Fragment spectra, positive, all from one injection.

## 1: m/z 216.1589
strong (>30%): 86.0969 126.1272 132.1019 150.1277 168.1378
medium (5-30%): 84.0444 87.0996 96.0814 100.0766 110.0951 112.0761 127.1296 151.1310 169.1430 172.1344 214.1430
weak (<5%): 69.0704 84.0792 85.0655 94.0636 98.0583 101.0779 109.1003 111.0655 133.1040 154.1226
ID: Likely formula C11H21NO3 ([M+H]+, ion C11H22NO3+). Class: Carboxylic acids and derivatives. Estimated probability 0.97. RT = 4.6 min.
Peak assignments: m/z 168.1378 C10H18NO+ (CH4O2 lost); m/z 150.1277 C10H16N+ (CH6O3 lost); m/z 132.1019 C6H14NO2+ (C5H8O lost); m/z 126.1272 C8H16N+ (C3H6O3 lost); m/z 112.0761 C6H10NO+ (C5H12O2 lost); m/z 110.0951 C7H12N+ (C4H10O3 lost); m/z 109.1003 C8H13+ (C3H9NO3 lost); m/z 100.0766 C5H10NO+ (C6H12O2 lost); m/z 96.0814 C6H10N+ (C5H12O3 lost); m/z 86.0969 C5H12N+ (C6H10O3 lost); m/z 85.0655 C5H9O+ (C6H13NO2 lost); m/z 84.0444 C4H6NO+ (C7H16O2 lost)

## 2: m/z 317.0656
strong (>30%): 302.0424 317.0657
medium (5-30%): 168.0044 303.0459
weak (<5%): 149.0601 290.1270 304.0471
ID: Composition C16H13O7+; not identified further. Class: Flavonoids. Estimated probability 1.00. RT = 4.6 min.
Peak assignments: m/z 317.0657 C16H13O7+ precursor; m/z 302.0424 C15H10O7+•

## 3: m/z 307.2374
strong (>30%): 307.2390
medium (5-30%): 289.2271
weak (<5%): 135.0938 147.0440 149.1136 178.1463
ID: Likely formula C18H30N2O2 ([M+H]+, ion C18H31N2O2+). Estimated probability 0.84. RT = 4.7 min.
Peak assignments: m/z 307.2390 C18H31N2O2+ precursor; m/z 289.2271 C18H29N2O+ (H2O lost); m/z 178.1463 C11H18N2+•; m/z 147.0440 C9H7O2+ (C9H24N2 lost)

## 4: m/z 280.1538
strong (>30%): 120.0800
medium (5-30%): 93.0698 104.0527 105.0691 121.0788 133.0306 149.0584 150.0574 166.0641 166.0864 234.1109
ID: Composition C15H22NO4+; not identified further. Class: Carboxylic acids and derivatives. Estimated probability 1.00. RT = 4.7 min.
Peak assignments: m/z 234.1109 C13H16NO3+ (C2H6O lost); m/z 166.0864 C9H12NO2+ (C6H10O2 lost); m/z 166.0641 C12H8N+ (C3H14O4 lost); m/z 149.0584 C9H9O2+ (C6H13NO2 lost); m/z 120.0800 C8H10N+ (C7H12O4 lost); m/z 105.0691 C8H9+ (C7H13NO4 lost); m/z 93.0698 C7H9+ (C8H13NO4 lost)

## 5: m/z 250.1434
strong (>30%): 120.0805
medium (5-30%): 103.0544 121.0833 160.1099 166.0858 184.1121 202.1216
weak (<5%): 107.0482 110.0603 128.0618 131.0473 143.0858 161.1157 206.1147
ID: Composition C14H20NO3+; not identified further. Class: Carboxylic acids and derivatives. Estimated probability 1.00. RT = 4.8 min.
Peak assignments: m/z 202.1216 C13H16NO+ (CH4O2 lost); m/z 184.1121 C13H14N+ (CH6O3 lost); m/z 166.0858 C9H12NO2+ (C5H8O lost); m/z 120.0805 C8H10N+ (C6H10O3 lost); m/z 103.0544 C8H7+ (C6H13NO3 lost)

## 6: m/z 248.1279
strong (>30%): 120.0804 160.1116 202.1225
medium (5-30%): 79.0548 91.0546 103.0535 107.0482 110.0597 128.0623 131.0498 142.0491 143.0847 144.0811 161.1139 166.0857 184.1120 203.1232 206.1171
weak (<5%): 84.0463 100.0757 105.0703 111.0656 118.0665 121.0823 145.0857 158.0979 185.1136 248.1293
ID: Likely formula C14H17NO3 ([M+H]+, ion C14H18NO3+). Class: Carboxylic acids and derivatives. Estimated probability 0.95. RT = 4.8 min.
Ranked candidates for C14H17NO3 [M+H]+: 2-(4-oxopent-2-en-2-ylamino)-3-phenylpropanoic acid, CC(=O)C=C(C)NC(Cc1ccccc1)C(=O)O (0.44); not listed (0.56)
Peak assignments: m/z 248.1293 C14H18NO3+ precursor; m/z 206.1171 C12H16NO2+ (C2H2O lost); m/z 202.1225 C13H16NO+ (CH2O2 lost); m/z 184.1120 C13H14N+ (CH2O2 + H2O lost); m/z 166.0857 C9H12NO2+ (C5H6O lost); m/z 160.1116 C11H14N+ (C3H4O3 lost); m/z 144.0811 C10H10N+ (C4H8O3 lost); m/z 143.0847 C11H11+ (C3H7NO3 lost); m/z 142.0491 C6H8NO3+ (C8H10 lost); m/z 131.0498 C9H7O+ (C5H11NO2 lost); m/z 128.0623 C10H8+•; m/z 120.0804 C8H10N+ (C6H8O3 lost); m/z 110.0597 C6H8NO+ (C8H10O2 lost); m/z 107.0482 C7H7O+ (C7H11NO2 lost); m/z 103.0535 C8H7+ (C6H11NO3 lost); m/z 100.0757 C5H10NO+ (C9H8O2 lost); m/z 91.0546 C7H7+ (C7H11NO3 lost); m/z 79.0548 C6H7+ (C8H11NO3 lost)

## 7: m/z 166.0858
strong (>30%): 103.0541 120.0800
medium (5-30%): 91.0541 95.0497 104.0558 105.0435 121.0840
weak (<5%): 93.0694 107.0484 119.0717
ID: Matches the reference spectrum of Phenylalanine. Formula C9H11NO2, ion [M+H]+, structure NC(Cc1ccccc1)C(=O)O. Stereochemistry is not determined. Compound class: Carboxylic acids and derivatives. RT = 4.8 min.
Peak assignments: m/z 120.0800 C8H10N+ phenylalanine immonium; m/z 103.0541 C8H7+ (CH5NO2 lost); m/z 95.0497 C6H7O+ (C3H5NO lost); m/z 93.0694 C7H9+ from *Cc1ccccc1; m/z 91.0541 C7H7+ benzyl/tropylium

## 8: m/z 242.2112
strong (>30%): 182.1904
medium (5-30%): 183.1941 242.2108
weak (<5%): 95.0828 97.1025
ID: Likely formula C14H27NO2 ([M+H]+, ion C14H28NO2+). Estimated probability 0.94. RT = 5.0 min.
Peak assignments: m/z 242.2108 C14H28NO2+ precursor; m/z 182.1904 C12H24N+ (C2H4O2 lost)

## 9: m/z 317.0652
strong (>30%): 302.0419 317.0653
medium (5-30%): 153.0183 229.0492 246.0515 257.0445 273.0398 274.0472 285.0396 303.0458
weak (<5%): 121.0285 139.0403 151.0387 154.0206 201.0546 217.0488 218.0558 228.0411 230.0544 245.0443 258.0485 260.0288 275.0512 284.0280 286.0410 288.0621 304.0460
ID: Composition C16H13O7+; not identified further. Class: Flavonoids. Estimated probability 1.00. RT = 5.1 min.
Peak assignments: m/z 317.0653 C16H13O7+ precursor; m/z 302.0419 C15H10O7+•; m/z 285.0396 C15H9O6+ (CH4O lost); m/z 274.0472 C14H10O6+•; m/z 273.0398 C14H9O6+ (C2H4O lost); m/z 257.0445 C14H9O5+ (C2H4O2 lost); m/z 246.0515 C13H10O5+•; m/z 245.0443 C13H9O5+ (C3H4O2 lost); m/z 229.0492 C13H9O4+ (C3H4O3 lost); m/z 153.0183 C7H5O4+ (C9H8O3 lost)

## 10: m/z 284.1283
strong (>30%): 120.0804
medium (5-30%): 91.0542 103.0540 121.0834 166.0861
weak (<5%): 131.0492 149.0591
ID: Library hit: O=C(O)C(Cc1ccccc1)NC(=O)Cc1ccccc1; C17H17NO3; [M+H]+. Compound class: Organic acids and derivatives > Carboxylic acids and derivatives. RT = 5.1 min.
Peak assignments: m/z 166.0861 C9H12NO2+ from *NC(Cc1ccccc1)C(=O)O; m/z 149.0591 C9H9O2+ from *C(Cc1ccccc1)C(=O)O; m/z 131.0492 C9H7O+ (C8H11NO2 lost); m/z 120.0804 C8H10N+ phenylalanine immonium; m/z 103.0540 C8H7+ (C9H11NO3 lost); m/z 91.0542 C7H7+ benzyl/tropylium

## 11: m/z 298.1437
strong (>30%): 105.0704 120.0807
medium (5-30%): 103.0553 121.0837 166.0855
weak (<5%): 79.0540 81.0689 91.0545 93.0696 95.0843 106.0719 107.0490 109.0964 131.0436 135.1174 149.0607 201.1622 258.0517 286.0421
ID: Likely formula C18H19NO3 ([M+H]+, ion C18H20NO3+). Class: Carboxylic acids and derivatives. Estimated probability 0.96. RT = 5.4 min.
Peak assignments: m/z 166.0855 C9H12NO2+ (C9H8O lost); m/z 120.0807 C8H10N+ (C10H10O3 lost); m/z 105.0704 C8H9+ (C10H11NO3 lost); m/z 95.0843 C7H11+; m/z 91.0545 C7H7+

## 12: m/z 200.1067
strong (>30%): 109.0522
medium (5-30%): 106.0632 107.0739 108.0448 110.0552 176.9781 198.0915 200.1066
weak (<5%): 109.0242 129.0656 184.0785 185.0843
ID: Likely formula C13H13NO ([M+H]+, ion C13H14NO+). Class: Benzene and substituted derivatives. Estimated probability 0.99. RT = 5.6 min.
Peak assignments: m/z 200.1066 C13H14NO+ precursor; m/z 109.0522 C6H7NO+•; m/z 108.0448 C6H6NO+ (C7H8 lost)

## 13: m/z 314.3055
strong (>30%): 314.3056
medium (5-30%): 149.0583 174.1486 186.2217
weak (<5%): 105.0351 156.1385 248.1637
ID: Likely formula C19H40NO2 ([M]+, ion C19H40NO2+). Class: Fatty Acyls. Estimated probability 0.90. RT = 5.7 min.
Ranked candidates for C19H40NO2 [M]+: CCCCCCCCCC[N+](C)(C)CCCCCCC(=O)O (in silico) (0.21); not listed (0.79)
Peak assignments: m/z 314.3056 C19H40NO2+ precursor; m/z 186.2217 C12H28N+ (C7H12O2 lost); m/z 174.1486 C9H20NO2+ (C10H20 lost); m/z 156.1385 C9H18NO+ (C10H22O lost)

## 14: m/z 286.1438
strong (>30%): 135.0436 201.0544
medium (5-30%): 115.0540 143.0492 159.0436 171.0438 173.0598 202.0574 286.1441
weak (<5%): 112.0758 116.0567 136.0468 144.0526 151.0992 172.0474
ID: Putatively Piperine (C17H19NO3, [M+H]+): O=C(C=CC=Cc1ccc2c(c1)OCO2)N1CCCCC1. Belongs to Alkaloids and derivatives. RT = 6.0 min.
Peak assignments: m/z 286.1441 C17H20NO3+ precursor; m/z 201.0544 C12H9O3+ from *C(=O)C=CC=Cc1ccc2c(c1)OCO2; m/z 173.0598 C11H9O2+ from *C=CC=Cc1ccc2c(c1)OCO2; m/z 171.0438 C11H7O2+ (C6H13NO lost); m/z 159.0436 C10H7O2+ (C7H13NO lost); m/z 143.0492 C10H7O+ (C7H13NO2 lost); m/z 135.0436 C8H7O2+ (C9H13NO lost); m/z 115.0540 C9H7+ (C8H13NO3 lost); m/z 112.0758 C6H10NO+ from *C(=O)N1CCCCC1

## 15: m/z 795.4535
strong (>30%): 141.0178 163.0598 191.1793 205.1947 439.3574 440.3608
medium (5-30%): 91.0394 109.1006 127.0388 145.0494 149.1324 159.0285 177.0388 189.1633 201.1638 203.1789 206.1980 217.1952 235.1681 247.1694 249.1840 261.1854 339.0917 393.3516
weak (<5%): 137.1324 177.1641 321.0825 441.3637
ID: [M+H]+ of C42H66O14: Zingibroside R1, CC1(C)CCC2(C(=O)O)CCC3(C)C(=CCC4C5(C)CCC(OC6OC(C(=O)O)C(O)C(O)C6OC6OC(CO)C(O)C(O)C6O)C(C)(C)C5CCC43C)C2C1, or an isomer much like it. Class: Prenol lipids. Estimated probability 0.95. RT = 6.2 min.
Ranked candidates for C42H66O14 [M+H]+: Zingibroside R1, CC1(C)CCC2(C(=O)O)CCC3(C)C(=CCC4C5(C)CCC(OC6OC(C(=O)O)C(O)C(O)C6OC6OC(CO)C(O)C(O)C6O)C(C)(C)C5CCC43C)C2C1 (0.36); CC1(C)CCC2(C(=O)O)CCC3(C)C(=CCC4C5(C)CCC(OC6OC(C(=O)O)C(O)C(OC7OC(CO)C(O)C(O)C7O)C6O)C(C)(C)C5CCC43C)C2C1 (0.10); Calendulaglycoside E, CC1(C)CCC2(C(=O)O)CCC3(C)C(=CCC4C5(C)CCC(OC6OC(C(=O)O)C(OC7OC(CO)C(O)C(O)C7O)C(O)C6O)C(C)(C)C5CCC43C)C2C1 (0.08); CC1CCC2(C(=O)OC3OC(CO)C(O)C(O)C3O)CCC3(C)C(=CCC4C5(C)CCC(OC6OC(C(=O)O)C(O)C(O)C6O)C(C)(C)C5CCC43C)C2C1C (0.06); not listed (0.40)
Peak assignments: m/z 439.3574 C30H47O2+; m/z 393.3516 C29H45+; m/z 339.0917 C12H19O11+; m/z 321.0825 C12H17O10+; m/z 261.1854 C17H25O2+; m/z 249.1840 C16H25O2+; m/z 247.1694 C16H23O2+; m/z 235.1681 C15H23O2+; m/z 217.1952 C16H25+; m/z 205.1947 C15H25+; m/z 203.1789 C15H23+; m/z 201.1638 C15H21+; m/z 191.1793 C14H23+; m/z 189.1633 C14H21+; m/z 177.1641 C13H21+; m/z 177.0388 C6H9O6+; m/z 163.0598 C6H11O5+; m/z 159.0285 C6H7O5+; m/z 149.1324 C11H17+; m/z 145.0494 C6H9O4+; m/z 141.0178 C6H5O4+; m/z 137.1324 C10H17+; m/z 127.0388 C6H7O3+; m/z 109.1006 C8H13+; m/z 91.0394 C3H7O3+

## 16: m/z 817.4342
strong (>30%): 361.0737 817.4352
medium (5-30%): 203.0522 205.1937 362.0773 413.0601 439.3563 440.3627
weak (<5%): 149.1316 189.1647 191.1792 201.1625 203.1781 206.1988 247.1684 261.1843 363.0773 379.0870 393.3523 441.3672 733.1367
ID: Formula C42H66O14, ion [M+Na]+. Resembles Olean-12-en-28-oic acid, 3-[(3-O-beta-D-glucopyranosyl-beta-D-glucopyranuronosyl)oxy]-, (3beta)- (CC1(C)CCC2(C(=O)O)CCC3(C)C(=CCC4C5(C)CCC(OC6OC(C(=O)O)C(O)C(OC7OC(CO)C(O)C(O)C7O)C6O)C(C)(C)C5CCC43C)C2C1) but not peak for peak; possibly an isomer. Class: Prenol lipids. RT = 6.3 min.
Peak assignments: m/z 817.4352 C42H66NaO14+ precursor; m/z 379.0870 C14H19O12+; m/z 203.0522 C6H12NaO6+; m/z 189.1647 C14H21+

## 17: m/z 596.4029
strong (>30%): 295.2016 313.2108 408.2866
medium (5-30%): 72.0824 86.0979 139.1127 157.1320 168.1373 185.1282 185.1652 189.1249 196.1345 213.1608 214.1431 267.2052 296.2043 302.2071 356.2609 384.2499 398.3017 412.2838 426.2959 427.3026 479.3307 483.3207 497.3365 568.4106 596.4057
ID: Likely formula C30H53N5O7 ([M+H]+, ion C30H54N5O7+). Estimated probability 0.96. RT = 6.5 min.
Ranked candidates for C30H53N5O7 [M+H]+: Isariin B, CCCCCCC1CC(=O)NCC(=O)NC(C(C)C)C(=O)NC(CC(C)C)C(=O)NC(C)C(=O)NC(C(C)C)C(=O)O1 (0.29); CCCCC(C)C1CC(=O)NCC(=O)NC(C(C)C)C(=O)NC(CC(C)C)C(=O)NC(C)C(=O)NC(C(C)C)C(=O)O1 (0.19); not listed (0.52)
Peak assignments: m/z 596.4057 C30H54N5O7+ precursor; m/z 483.3207 C29H43N2O4+ (CH11N3O3 lost); m/z 427.3026 C24H43O6+ (C6H11N5O lost); m/z 426.2959 C22H40N3O5+ (C8H14N2O2 lost); m/z 384.2499 C19H34N3O5+; m/z 313.2108 C16H29N2O4+; m/z 302.2071 C14H28N3O4+; m/z 295.2016 C16H27N2O3+; m/z 267.2052 C15H27N2O2+; m/z 214.1431 C11H20NO3+; m/z 213.1608 C11H21N2O2+; m/z 189.1249 C11H15N3+•; m/z 185.1652 C10H21N2O+; m/z 185.1282 C9H17N2O2+; m/z 168.1373 C10H18NO+

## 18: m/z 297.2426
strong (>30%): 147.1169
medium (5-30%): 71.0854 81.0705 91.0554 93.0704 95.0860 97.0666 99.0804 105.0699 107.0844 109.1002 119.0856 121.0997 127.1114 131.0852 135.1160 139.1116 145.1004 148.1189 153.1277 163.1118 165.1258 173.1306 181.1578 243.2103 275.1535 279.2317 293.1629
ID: Likely formula C18H32O3 ([M+H]+, ion C18H33O3+). Estimated probability 0.79. RT = 7.5 min.
Peak assignments: m/z 279.2317 C18H31O2+ (H2O lost); m/z 243.2103 C18H27+ (3 H2O lost); m/z 181.1578 C12H21O+ (C6H12O2 lost); m/z 163.1118 C11H15O+ (C7H18O2 lost); m/z 153.1277 C10H17O+ (C8H16O2 lost); m/z 147.1169 C11H15+ (C7H18O3 lost); m/z 145.1004 C11H13+ (C7H20O3 lost); m/z 139.1116 C9H15O+ (C9H18O2 lost); m/z 135.1160 C10H15+ (C8H18O3 lost); m/z 131.0852 C10H11+ (C8H22O3 lost); m/z 127.1114 C8H15O+ (C10H18O2 lost); m/z 119.0856 C9H11+ (C9H22O3 lost); m/z 109.1002 C8H13+ (C10H20O3 lost); m/z 107.0844 C8H11+ (C10H22O3 lost); m/z 105.0699 C8H9+ (C10H24O3 lost); m/z 99.0804 C6H11O+ (C12H22O2 lost); m/z 95.0860 C7H11+; m/z 93.0704 C7H9+; m/z 81.0705 C6H9+; m/z 71.0854 C5H11+

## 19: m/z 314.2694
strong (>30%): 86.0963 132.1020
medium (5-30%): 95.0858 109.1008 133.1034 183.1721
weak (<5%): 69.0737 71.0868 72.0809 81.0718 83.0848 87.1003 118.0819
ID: Likely formula C18H35NO3 ([M+H]+, ion C18H36NO3+). Class: Carboxylic acids and derivatives. Estimated probability 0.96. RT = 7.5 min.
Ranked candidates for C18H35NO3 [M+H]+: 2-(dodecanoylamino)-4-methylpentanoic acid, CCCCCCCCCCCC(=O)NC(CC(C)C)C(=O)O (0.30); not listed (0.70)
Peak assignments: m/z 132.1020 C6H14NO2+ (C12H22O lost); m/z 109.1008 C8H13+; m/z 95.0858 C7H11+; m/z 86.0963 C5H12N+

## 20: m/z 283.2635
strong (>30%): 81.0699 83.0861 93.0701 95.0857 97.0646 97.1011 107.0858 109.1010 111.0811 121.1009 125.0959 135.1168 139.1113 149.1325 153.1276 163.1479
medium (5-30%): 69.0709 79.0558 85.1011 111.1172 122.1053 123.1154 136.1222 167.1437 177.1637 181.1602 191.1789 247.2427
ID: Composition C18H35O2+; not identified further. Class: Fatty Acyls. Estimated probability 1.00. RT = 7.7 min.
Peak assignments: m/z 247.2427 C18H31+ (2 H2O lost); m/z 167.1437 C11H19O+ (C7H16O lost); m/z 153.1276 C10H17O+ (C8H18O lost); m/z 149.1325 C11H17+ (C7H18O2 lost); m/z 139.1113 C9H15O+ (C9H20O lost); m/z 135.1168 C10H15+ (C8H20O2 lost); m/z 125.0959 C8H13O+ (C10H22O lost); m/z 123.1154 C9H15+ (C9H20O2 lost); m/z 121.1009 C9H13+ (C9H22O2 lost); m/z 111.1172 C8H15+ (C10H20O2 lost); m/z 111.0811 C7H11O+ (C11H24O lost); m/z 109.1010 C8H13+ (C10H22O2 lost); m/z 107.0858 C8H11+ (C10H24O2 lost); m/z 97.1011 C7H13+ (C11H22O2 lost); m/z 97.0646 C6H9O+ (C12H26O lost); m/z 95.0857 C7H11+ (C11H24O2 lost); m/z 93.0701 C7H9+ (C11H26O2 lost); m/z 85.1011 C6H13+ (C12H22O2 lost); m/z 83.0861 C6H11+; m/z 81.0699 C6H9+; m/z 69.0709 C5H9+

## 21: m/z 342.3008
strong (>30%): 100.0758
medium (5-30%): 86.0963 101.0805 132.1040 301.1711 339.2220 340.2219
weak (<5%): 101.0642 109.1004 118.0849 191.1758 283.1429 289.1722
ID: Likely formula C20H39NO3 ([M+H]+, ion C20H40NO3+). Estimated probability 0.94. RT = 7.7 min.
Peak assignments: m/z 118.0849 C5H12NO2+; m/z 100.0758 C5H10NO+; m/z 86.0963 C5H12N+

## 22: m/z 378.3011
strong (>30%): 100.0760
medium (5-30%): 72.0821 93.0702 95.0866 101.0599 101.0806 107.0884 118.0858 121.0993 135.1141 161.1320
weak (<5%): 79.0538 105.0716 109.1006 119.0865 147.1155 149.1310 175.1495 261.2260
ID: Composition C23H40NO3+; not identified further. Class: Carboxylic acids and derivatives. Estimated probability 0.99. RT = 8.0 min.
Peak assignments: m/z 161.1320 C12H17+; m/z 147.1155 C11H15+; m/z 118.0858 C5H12NO2+; m/z 101.0599 C5H9O2+; m/z 100.0760 C5H10NO+; m/z 95.0866 C7H11+; m/z 93.0702 C7H9+

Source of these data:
Source given for the study: food fermentation metagenome
Mass spectrometer: maXis
Preparation in this study: Standard ethanol extraction; C18 reversed-phase UHPLC on a Bruker maXis Impact, positive polarity LC-MS/MS.
This injection: method: C18 RP-UHPLC, positive, maXis Impact; extract: ethanol; food category: Cheese_cow_semi_hard_or_soft; material: washed cheese
Study: GFOP - Food - Plate7 cheese
